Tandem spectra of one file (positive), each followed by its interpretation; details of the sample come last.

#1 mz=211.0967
(69.034, 8) (C4H5O+)|(71.050, 10) (C4H7O+)|(72.081, 20)|(81.070, 7) (C6H9+)|(89.060, 10) (C4H9O2+)|(95.049, 7) (C6H7O+)|(96.044, 7)|(99.044, 10) (C5H7O2+)|(105.034, 52) (C7H5O+)|(107.086, 8) (C8H11+)|(109.065, 11) (C7H9O+)|(109.101, 7) (C8H13+)|(122.097, 18)|(147.081, 7) (C10H11O+ (loss of CH2O2 + H2O))|(149.060, 100) (C9H9O2+ (loss of C2H6O2))|(150.063, 12)|(150.091, 8)|(151.076, 8) (C9H11O2+ (loss of C2H4O2))|(165.055, 10) (C9H9O3+ (loss of C2H6O))|(165.091, 11) (C10H13O2+ (loss of CH2O2))|(166.087, 10)|(177.091, 8)|(192.102, 12)|(193.086, 13) (C11H13O3+ (loss of H2O))|(193.098, 8)|(194.082, 11)|(194.118, 10)|(211.095, 15) (C11H15O4+ precursor)
ID: Ion formula C11H15O4+; adduct and structure open. Estimated probability 0.99. Elutes at 1.6 min.
Structure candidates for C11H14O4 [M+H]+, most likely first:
- 2-(2-Hydroxyethoxy)ethyl benzoate, O=C(OCCOCCO)c1ccccc1 (14%)
- not listed (86%)

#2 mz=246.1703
(69.070, 17) (C5H9+)|(76.023, 18)|(81.034, 24) (C5H5O+)|(85.065, 35) (C5H9O+)|(86.097, 21)|(107.086, 17) (C8H11+)|(109.065, 18) (C7H9O+)|(111.045, 17) (C6H7O2+)|(119.086, 17) (C9H11+)|(121.102, 16) (C9H13+)|(123.081, 27) (C8H11O+)|(125.060, 52) (C7H9O2+)|(125.096, 19) (C8H13O+)|(127.831, 18)|(134.097, 16)|(153.091, 21) (C9H13O2+ (loss of C3H11NO2))|(155.107, 18) (C9H15O2+ (loss of C3H9NO2))|(165.091, 27) (C10H13O2+ (loss of C2H11NO2))|(167.107, 61) (C10H15O2+ (loss of C2H9NO2))|(168.882, 17)|(169.086, 17) (C9H13O3+ (loss of C3H11NO))|(183.102, 100) (C10H15O3+ (loss of C2H9NO))|(184.105, 19)|(193.087, 32)|(211.097, 36)|(211.133, 18) (C12H19O3+ (loss of H2O + NH3))|(220.852, 20)|(229.107, 23)
ID: Ion formula C12H24NO4+; adduct and structure open. Estimated probability 0.98. Elutes at 1.7 min.

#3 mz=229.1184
(70.066, 4) (C4H8N+)|(72.081, 95) (C4H10N+)|(73.085, 5)|(84.045, 87) (C4H6NO+)|(85.048, 4)|(85.065, 5) (C5H9O+)|(86.097, 12) (C5H12N+)|(110.060, 4) (C6H8NO+)|(116.071, 20) (C5H10NO2+)|(118.086, 64) (C5H12NO2+)|(121.065, 13) (C8H9O+)|(137.060, 5) (C8H9O2+ (loss of C2H8N2O2))|(138.092, 10) (C8H12NO+ (loss of C2H5NO3))|(155.118, 9) (C8H15N2O+ (loss of C2H2O3))|(165.055, 10) (C9H9O3+ (loss of CH8N2O))|(167.107, 5)|(183.066, 22) (C9H11O4+ (loss of CH6N2))|(183.113, 100) (C9H15N2O2+ (loss of CH2O2))|(184.116, 8)|(229.118, 14) (C10H17N2O4+ precursor)
ID: Ion formula C10H17N2O4+; adduct and structure open. Likely class: Carboxylic acids and derivatives. Estimated probability 1.00. Elutes at 1.7 min.
Structure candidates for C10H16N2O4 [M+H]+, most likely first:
- Pyroglutamylvaline, CC(C)C(NC(=O)C1CCC(=O)N1)C(=O)O (29%)
- 3-(3,6-dioxo-5-propan-2-ylpiperazin-2-yl)propanoic acid, CC(C)C1NC(=O)C(CCC(=O)O)NC1=O (7%)
- not listed (64%)

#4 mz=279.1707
(80.948, 1)|(81.033, 2) (C5H5O+)|(86.097, 1) (C5H12N+)|(95.049, 1) (C6H7O+)|(96.045, 3) (C5H6NO+)|(99.044, 1) (C5H7O2+)|(102.972, 1)|(110.060, 2) (C6H8NO+)|(120.081, 2) (C8H10N+)|(121.089, 6) (C8H11N+•)|(127.039, 2) (C6H7O3+)|(132.888, 1)|(137.072, 1) (C7H9N2O+)|(148.076, 3) (C9H10NO+)|(149.023, 3) (C8H5O3+)|(149.097, 2) (C10H13O+)|(164.107, 1) (C10H14NO+)|(165.103, 2) (C9H13N2O+)|(166.086, 21) (C9H12NO2+)|(167.090, 1)|(179.107, 1) (C11H15O2+)|(202.123, 1) (C13H16NO+ (loss of C2H7NO2))|(233.165, 14) (C14H21N2O+ (loss of CH2O2))|(234.169, 2)|(235.181, 2) (C14H23N2O+ (loss of CO2))|(262.108, 1)|(262.144, 2) (C15H20NO3+ (loss of NH3))|(279.171, 100) (C15H23N2O3+ precursor)
ID: C15H23N2O3+; most likely C15H22N2O3 as [M+H]+. No structure assigned. Likely class: Carboxylic acids and derivatives. Estimated probability 0.84. Elutes at 1.7 min.

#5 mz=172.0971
(55.055, 7) (C4H7+)|(67.055, 7) (C5H7+)|(72.045, 6) (C3H6NO+)|(81.070, 8) (C6H9+ (loss of C2H5NO3))|(83.086, 9) (C6H11+ (loss of C2H3NO3))|(84.960, 11)|(89.071, 6)|(93.070, 11) (C7H9+ (loss of CH5NO3))|(95.049, 10) (C6H7O+ (loss of C2H7NO2))|(95.086, 7) (C7H11+ (loss of CH3NO3))|(97.065, 8) (C6H9O+ (loss of C2H5NO2))|(100.112, 28) (C6H14N+ (loss of C2O3))|(107.086, 10)|(109.065, 10) (C7H9O+ (loss of CH5NO2))|(109.102, 12)|(111.044, 6) (C6H7O2+ (loss of C2H7NO))|(111.081, 13) (C7H11O+ (loss of CH3NO2))|(125.096, 10)|(126.092, 100) (C7H12NO+ (loss of CH2O2))|(127.076, 16) (C7H11O2+ (loss of CH3NO))|(127.095, 10)|(130.967, 18)|(137.060, 10) (C8H9O2+ (loss of H2O + NH3))|(148.977, 31)|(153.091, 6)|(154.087, 19) (C8H12NO2+ (loss of H2O))|(156.102, 7)|(172.097, 21) (C8H14NO3+ precursor)
ID: Ion formula C8H14NO3+; adduct and structure open. Estimated probability 0.98. Elutes at 1.8 min.

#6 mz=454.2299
(70.065, 35) (C4H8N+)|(84.044, 10) (C4H6NO+)|(86.060, 8) (C4H8NO+)|(101.071, 26) (C4H9N2O+)|(114.055, 15) (C5H8NO2+)|(116.071, 25) (C5H10NO2+)|(131.082, 4) (C5H11N2O2+)|(213.124, 100) (C10H17N2O3+)|(214.127, 11)|(242.114, 5) (C10H16N3O4+)
ID: Ion formula C20H32N5O7+; adduct and structure open. Likely class: Polypeptides. Estimated probability 0.98. Elutes at 1.8 min.

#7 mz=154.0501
(95.086, 5)|(99.044, 6) (C5H7O2+ (loss of C2HNO))|(112.040, 29) (C5H6NO2+ (loss of C2H2O))|(113.964, 6)|(140.035, 100) (C6H6NO3+ (loss of CH2))|(141.038, 6)|(154.050, 12) (C7H8NO3+ precursor)
ID: C7H8NO3+; most likely C7H7NO3 as [M+H]+. No structure assigned. Estimated probability 0.99. Elutes at 1.8 min.

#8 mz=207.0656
(55.018, 5) (C3H3O+)|(84.960, 5)|(115.054, 6) (C9H7+ (loss of C2H4O4))|(123.044, 27) (C7H7O2+ (loss of C4H4O2))|(133.065, 10) (C9H9O+ (loss of C2H2O3))|(137.024, 9) (C7H5O3+ (loss of C4H6O))|(147.044, 5) (C9H7O2+ (loss of C2H4O2))|(149.060, 19) (C9H9O2+ (loss of C2H2O2))|(149.096, 4)|(151.076, 19) (C9H11O2+ (loss of C2O2))|(161.060, 100) (C10H9O2+ (loss of CH2O2))|(162.063, 8)|(179.071, 66) (C10H11O3+ (loss of CO))|(180.074, 8)|(207.066, 5) (C11H11O4+ precursor)
ID: Ion formula C11H11O4+; adduct and structure open. Estimated probability 1.00. Elutes at 1.8 min.

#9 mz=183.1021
(71.049, 15) (C4H7O+)|(81.070, 11) (C6H9+)|(93.070, 32) (C7H9+ (loss of C3H6O3))|(95.086, 27) (C7H11+ (loss of C3H4O3))|(97.065, 31) (C6H9O+ (loss of C4H6O2))|(99.044, 100) (C5H7O2+ (loss of C5H8O))|(100.047, 5)|(101.060, 5) (C5H9O2+ (loss of C5H6O))|(105.070, 8) (C8H9+ (loss of C2H6O3))|(109.065, 4) (C7H9O+ (loss of C3H6O2))|(109.101, 11) (C8H13+ (loss of C2H2O3))|(113.964, 22)|(119.086, 15) (C9H11+ (loss of CH2O2 + H2O))|(123.081, 46) (C8H11O+ (loss of C2H4O2))|(124.076, 4)|(125.060, 76) (C7H9O2+ (loss of C3H6O))|(126.063, 5)|(127.076, 20) (C7H11O2+ (loss of C3H4O))|(131.975, 5)|(137.097, 47) (C9H13O+ (loss of CH2O2))|(138.100, 4)|(141.091, 12) (C8H13O2+ (loss of C2H2O))|(141.959, 6)|(147.081, 18) (C10H11O+ (loss of 2 H2O))|(155.107, 25) (C9H15O2+ (loss of CO))|(165.091, 67) (C10H13O2+ (loss of H2O))|(166.095, 8)|(183.102, 54) (C10H15O3+ precursor)
ID: Ion formula C10H15O3+; adduct and structure open. Estimated probability 1.00. Elutes at 1.8 min.

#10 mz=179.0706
(55.018, 9) (C3H3O+)|(58.066, 5)|(73.029, 23) (C3H5O2+)|(85.029, 20) (C4H5O2+ (loss of C6H6O))|(91.054, 13) (C7H7+ (loss of C3H4O3))|(111.969, 13)|(115.054, 7) (C9H7+ (loss of CH2O2 + H2O))|(119.049, 19) (C8H7O+ (loss of C2H4O2))|(120.081, 7)|(121.065, 15) (C8H9O+ (loss of C2H2O2))|(123.044, 29) (C7H7O2+ (loss of C3H4O))|(127.039, 12) (C6H7O3+ (loss of C4H4))|(133.065, 18) (C9H9O+ (loss of CH2O2))|(133.102, 6)|(134.061, 9)|(134.097, 5)|(137.024, 15) (C7H5O3+ (loss of C3H6))|(139.963, 6)|(145.050, 9)|(147.044, 11) (C9H7O2+ (loss of CH4O))|(149.060, 13) (C9H9O2+ (loss of CH2O))|(151.076, 25) (C9H11O2+ (loss of CO))|(152.071, 8)|(161.060, 100) (C10H9O2+ (loss of H2O))|(162.055, 11)|(162.063, 7)|(162.091, 5)|(179.071, 37) (C10H11O3+ precursor)
ID: Ion formula C10H11O3+; adduct and structure open. Estimated probability 1.00. Possibly an in-source product of scan 8. Elutes at 1.9 min.

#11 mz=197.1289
(84.081, 29) (C5H10N+)|(85.029, 6) (C4H5O2+)|(95.049, 5) (C6H7O+)|(130.087, 16) (C6H12NO2+ (loss of C4H5N))|(134.097, 100) (C9H12N+ (loss of CH5NO2))|(135.100, 7)|(151.039, 4)|(197.129, 28) (C10H17N2O2+ precursor)
ID: Ion formula C10H17N2O2+; adduct and structure open. Estimated probability 0.94. Elutes at 1.9 min.

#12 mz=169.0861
(69.034, 10) (C4H5O+)|(79.054, 20) (C6H7+ (loss of C3H6O3))|(81.070, 45) (C6H9+ (loss of C3H4O3))|(83.049, 12) (C5H7O+ (loss of C4H6O2))|(84.960, 12)|(89.060, 14) (C4H9O2+ (loss of C5H4O))|(95.086, 57) (C7H11+ (loss of C2H2O3))|(97.065, 12) (C6H9O+ (loss of C3H4O2))|(105.070, 11) (C8H9+ (loss of CH2O2 + H2O))|(107.086, 11) (C8H11+ (loss of CH2O3))|(109.029, 21) (C6H5O2+ (loss of C3H8O))|(109.065, 67) (C7H9O+ (loss of C2H4O2))|(110.060, 12)|(111.044, 32) (C6H7O2+ (loss of C3H6O))|(118.035, 10)|(123.081, 100) (C8H11O+ (loss of CH2O2))|(124.076, 22)|(124.112, 10)|(125.060, 11) (C7H9O2+ (loss of C2H4O))|(125.108, 10)|(128.019, 27)|(141.055, 32) (C7H9O3+ (loss of C2H4))|(141.091, 15) (C8H13O2+ (loss of CO))|(151.076, 35) (C9H11O2+ (loss of H2O))|(151.087, 10)|(152.071, 16)|(155.034, 37)|(169.086, 32) (C9H13O3+ precursor)
ID: Ion formula C9H13O3+; adduct and structure open. Estimated probability 1.00. Elutes at 1.9 min.

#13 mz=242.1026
(84.081, 16)|(130.087, 8)|(134.097, 47)|(135.100, 8)|(149.060, 4) (C9H9O2+ (loss of C2H7NO3))|(151.075, 7) (C9H11O2+ (loss of C2H5NO3))|(161.060, 28) (C10H9O2+ (loss of CH7NO3))|(179.071, 100) (C10H11O3+ (loss of CH5NO2))|(180.074, 10)|(197.129, 21)|(198.133, 4)|(207.065, 67) (C11H11O4+ (loss of H2O + NH3))|(208.069, 9)|(225.076, 10) (C11H13O5+ (loss of NH3))|(229.109, 4)
ID: Ion formula C11H16NO5+; adduct and structure open. Estimated probability 1.00. Elutes at 1.9 min.

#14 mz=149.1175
(59.050, 100) (C3H7O+ (loss of C4H10O2))|(73.065, 89) (C4H9O+ (loss of C3H8O2))|(74.069, 5)|(82.014, 7)|(86.993, 5)|(100.024, 25)|(105.004, 5)|(105.034, 16)|(110.009, 15)|(118.035, 4)|(123.081, 5)|(128.020, 63)|(130.967, 4)|(146.030, 5)
ID: C7H17O3+; most likely C7H16O3 as [M+H]+. No structure assigned. Estimated probability 0.96. Elutes at 1.9 min.

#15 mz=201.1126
(71.049, 8) (C4H7O+)|(81.070, 6) (C6H9+)|(93.070, 8) (C7H9+)|(95.049, 4) (C6H7O+)|(95.086, 12) (C7H11+)|(97.065, 6) (C6H9O+)|(99.044, 100) (C5H7O2+)|(100.048, 5)|(109.101, 8) (C8H13+ (loss of C2H4O4))|(119.086, 9) (C9H11+ (loss of CH6O4))|(123.081, 19) (C8H11O+ (loss of C2H6O3))|(125.060, 14) (C7H9O2+ (loss of C3H8O2))|(127.076, 21) (C7H11O2+ (loss of C3H6O2))|(137.096, 24) (C9H13O+ (loss of CH2O2 + H2O))|(141.091, 13) (C8H13O2+ (loss of C2H4O2))|(147.081, 7) (C10H11O+ (loss of 3 H2O))|(155.107, 31) (C9H15O2+ (loss of CH2O2))|(165.091, 33) (C10H13O2+ (loss of 2 H2O))|(166.095, 5)|(183.102, 61) (C10H15O3+ (loss of H2O))|(184.105, 8)
ID: C10H17O4+; most likely C10H16O4 as [M+H]+. No structure assigned. Estimated probability 0.91. Elutes at 1.9 min.
Structure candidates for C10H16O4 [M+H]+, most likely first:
- 6,9-dioxo-decanoic acid, CC(=O)CCC(=O)CCCCC(=O)O (31%)
- not listed (69%)

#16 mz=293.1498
(70.066, 27) (C4H8N+)|(81.034, 8) (C5H5O+)|(83.049, 8) (C5H7O+)|(84.081, 6) (C5H10N+)|(86.096, 5) (C5H12N+)|(96.044, 25) (C5H6NO+)|(114.055, 41) (C5H8NO2+)|(116.071, 26) (C5H10NO2+)|(120.081, 5) (C8H10N+)|(130.087, 4) (C6H12NO2+)|(147.044, 89) (C9H7O2+)|(147.113, 10) (C6H15N2O2+)|(148.048, 8)|(152.107, 9) (C9H14NO+)|(188.071, 10) (C11H10NO2+)|(205.097, 5) (C11H13N2O2+ (loss of C4H8O2))|(230.118, 4) (C14H16NO2+ (loss of CH5NO2))|(260.103, 10)|(278.114, 16)|(293.150, 100) (C15H21N2O4+ precursor)
ID: C15H21N2O4+; most likely C15H20N2O4 as [M+H]+. No structure assigned. Estimated probability 0.95. Elutes at 1.9 min.
Structure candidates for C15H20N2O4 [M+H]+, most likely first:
- NC(CCCCNC(=O)C=Cc1ccc(O)cc1)C(=O)O (in silico) (9%)
- NCCCCC(NC(=O)C=Cc1ccc(O)cc1)C(=O)O (in silico) (3%)
- not listed (88%)

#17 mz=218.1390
(99.044, 29) (C5H7O2+)|(123.081, 8) (C8H11O+ (loss of C2H9NO3))|(125.060, 4) (C7H9O2+ (loss of C3H11NO2))|(127.076, 6) (C7H11O2+ (loss of C3H9NO2))|(137.096, 8) (C9H13O+ (loss of CH7NO3))|(141.091, 5) (C8H13O2+ (loss of C2H7NO2))|(155.107, 12) (C9H15O2+ (loss of CH5NO2))|(165.091, 27) (C10H13O2+ (loss of 2 H2O + NH3))|(183.102, 100) (C10H15O3+ (loss of H2O + NH3))|(184.105, 12)
ID: C10H20NO4+; most likely C10H16O4 as [M+NH4]+. No structure assigned. Estimated probability 0.99. Elutes at 1.9 min.
Structure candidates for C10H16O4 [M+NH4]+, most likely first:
- 6,9-dioxo-decanoic acid, CC(=O)CCC(=O)CCCCC(=O)O (18%)
- not listed (82%)

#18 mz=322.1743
(58.922, 3)|(66.075, 3)|(66.092, 3)|(70.066, 6) (C4H8N+)|(72.081, 7) (C4H10N+)|(73.064, 3)|(81.034, 10) (C5H5O+)|(84.081, 7) (C5H10N+)|(86.097, 14) (C5H12N+)|(99.044, 4) (C5H7O2+)|(111.044, 3) (C6H7O2+)|(112.037, 5) (C3H7NNaO2+)|(123.045, 4) (C7H7O2+)|(138.053, 27) (C5H9NNaO2+)|(165.896, 3)|(217.811, 4)|(223.135, 4)|(225.121, 63) (C9H18N2NaO3+ (loss of C5H7NO))|(226.125, 7)|(241.144, 4) (C13H21O4+ (loss of CH4N3Na))|(242.090, 4)|(258.184, 5)|(260.104, 24)|(278.114, 55)|(279.118, 5)|(309.871, 3)|(322.175, 100) (C14H25N3NaO4+ precursor)
ID: C14H25N3NaO4+; most likely C14H25N3O4 as [M+Na]+. No structure assigned. Estimated probability 0.97. Elutes at 1.9 min.

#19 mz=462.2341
(70.066, 14)|(72.081, 31)|(86.097, 17)|(104.993, 6)|(105.070, 7) (C8H9+)|(116.071, 7)|(129.103, 6)|(132.140, 6)|(135.081, 10) (C9H11O+)|(147.081, 8) (C10H11O+)|(153.969, 6)|(157.061, 6)|(157.102, 6) (C12H13+)|(161.096, 9) (C11H13O+)|(175.076, 11) (C11H11O2+)|(187.112, 9) (C13H15O+)|(199.112, 6) (C14H15O+)|(203.107, 15) (C13H15O2+)|(215.140, 8)|(217.122, 16) (C14H17O2+)|(229.123, 9) (C15H17O2+)|(243.134, 10)|(247.133, 32) (C15H19O3+)|(248.136, 6)|(265.144, 100) (C15H21O4+)|(266.147, 20)|(372.079, 6)|(402.001, 6)
ID: Ion formula C21H36NO10+; adduct and structure open. Likely class: Prenol lipids. Estimated probability 0.97. Elutes at 1.9 min.

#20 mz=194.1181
(58.066, 20) (C3H8N+)|(69.034, 3) (C4H5O+)|(73.029, 5) (C3H5O2+)|(79.054, 3) (C6H7+)|(89.060, 37)|(91.892, 2)|(93.070, 3) (C7H9+)|(107.049, 3) (C7H7O+ (loss of C4H9NO))|(107.086, 3) (C8H11+ (loss of C3H5NO2))|(109.959, 3)|(110.060, 3) (C6H8NO+ (loss of C5H8O))|(121.065, 4) (C8H9O+ (loss of C3H7NO))|(133.086, 10)|(135.044, 50) (C8H7O2+ (loss of C3H9N))|(135.117, 2) (C10H15+ (loss of CHNO2))|(136.048, 5)|(138.067, 3)|(141.971, 2)|(148.076, 3) (C9H10NO+ (loss of C2H6O))|(149.060, 6) (C9H9O2+ (loss of C2H7N))|(149.096, 3) (C10H13O+ (loss of CH3NO))|(149.962, 3)|(150.092, 6) (C9H12NO+ (loss of C2H4O))|(170.973, 5)|(172.978, 2)|(177.055, 4)|(178.087, 3) (C10H12NO2+ (loss of CH4))|(194.118, 100) (C11H16NO2+ precursor)
ID: Ion formula C11H16NO2+; adduct and structure open. Estimated probability 0.99. Elutes at 1.9 min.
Structure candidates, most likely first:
- (3-carboxyphenyl)methyl-trimethylazanium, C[N+](C)(C)Cc1cccc(C(=O)O)c1 as [M]+ (22%)
- (4-carboxyphenyl)methyl-trimethylazanium, C[N+](C)(C)Cc1ccc(C(=O)O)cc1 as [M]+ (17%)
- 1,3-Benzodioxolylbutanamine, CCC(N)Cc1ccc2c(c1)OCO2 as [M+H]+ (11%)
- C[N+](C)(C)CC(=O)c1ccc(O)cc1 as [M]+ (in silico) (3%)
- not listed (47%)

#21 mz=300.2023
(86.097, 5)|(89.060, 100) (C4H9O2+ (piece *CCOCCO))|(116.071, 15)|(133.086, 55) (C6H13O3+ (piece *CCOCCOCCO))|(157.134, 6)|(177.112, 14)|(283.175, 39) (C12H27O7+ (loss of NH3))|(284.179, 6)
ID: C12H26O7, seen as [M+NH4]+; assigned to Hexaethylene glycol, OCCOCCOCCOCCOCCOCCO. Likely class: Organooxygen compounds. Estimated probability 0.98. Elutes at 2.0 min.
Structure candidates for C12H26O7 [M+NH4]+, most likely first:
- Hexaethylene glycol, OCCOCCOCCOCCOCCOCCO (98%)
- not listed (2%)

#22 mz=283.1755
(89.060, 100) (C4H9O2+ (piece *CCOCCO))|(133.086, 38) (C6H13O3+ (piece *CCOCCOCCO))|(177.113, 7) (C8H17O4+ (piece *CCOCCOCCOCCO))|(283.175, 7) (C12H27O7+ precursor)
ID: C12H26O7, seen as [M+H]+. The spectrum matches Hexaethylene glycol, OCCOCCOCCOCCOCCOCCO (MSI level 2). Belongs to Organooxygen compounds. Co-elutes with scan 21, which gives this ion as a fragment: possibly formed in the source. Elutes at 2.0 min.

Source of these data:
Organism: Homo sapiens
Mass spectrometer: Q Exactive
Study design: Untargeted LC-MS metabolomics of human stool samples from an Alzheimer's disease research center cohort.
Material: stool
Project: U19 Stanford ADRC Samples
Tags: metabolomics, stool samples
Accession: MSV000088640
